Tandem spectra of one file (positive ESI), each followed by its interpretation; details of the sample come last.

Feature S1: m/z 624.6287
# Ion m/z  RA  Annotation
57.070  999  C4H9+
58.066  77  C3H8N+
70.065  120  C4H8N+
81.069  113  C6H9+
85.064  67  C5H9O+
85.102  146  C6H13+
87.044  106  C4H7O2+
88.076  342  C4H10NO+
102.092  157  C5H12NO+
137.095  64
192.077  65
297.209  74
297.335  66
299.238  68
311.297  504
312.300  251
340.359  79
358.368  70  C22H48NO2+
Assignment: Ion formula C40H82NO3+; adduct and structure open. Likely class: Fatty Acyls. (p = 0.99). RT 19.8 min.
Ranked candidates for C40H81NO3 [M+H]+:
  2-[2-hydroxyethyl(octadecyl)amino]ethyl octadecanoate, CCCCCCCCCCCCCCCCCCN(CCO)CCOC(=O)CCCCCCCCCCCCCCCCC 0.48
  something else 0.52

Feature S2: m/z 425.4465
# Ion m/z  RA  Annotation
55.054  32
57.070  999  C4H9+
58.074  25
61.039  21
67.053  64
71.086  456  C5H11+
85.101  104  C6H13+
86.103  22
186.221  77  C12H28N+
187.224  43
342.126  40
Assignment: Ion C27H57N2O+, likely [M+H]+ of C27H56N2O; structure open. (p = 0.97). RT 20.0 min.
Ranked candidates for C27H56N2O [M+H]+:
  1-dodecyl-3-tetradecylurea, CCCCCCCCCCCCCCNC(=O)NCCCCCCCCCCCC 0.58
  something else 0.42

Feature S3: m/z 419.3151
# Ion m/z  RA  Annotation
57.071  873  C4H9+
58.073  201
65.039  360  C5H5+
71.086  166  C5H11+
83.084  154
93.034  224  C6H5O+
121.028  495  C7H5O2+
141.069  88
149.024  999  C8H5O3+
150.027  241
152.060  121
260.147  122
308.237  35
Assignment: Level 2: Diisononyl phthalate | C26H42O4 | [M+H]+ | CC(C)CCCCCCOC(=O)c1ccccc1C(=O)OCCCCCCC(C)C Stereochemistry is not determined. (Benzenoids / Benzene and substituted derivatives). RT 20.1 min.

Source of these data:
Sample origin: Tolypocladium inflatum
Instrument: 6545 Q-TOF LC/MS
Preparation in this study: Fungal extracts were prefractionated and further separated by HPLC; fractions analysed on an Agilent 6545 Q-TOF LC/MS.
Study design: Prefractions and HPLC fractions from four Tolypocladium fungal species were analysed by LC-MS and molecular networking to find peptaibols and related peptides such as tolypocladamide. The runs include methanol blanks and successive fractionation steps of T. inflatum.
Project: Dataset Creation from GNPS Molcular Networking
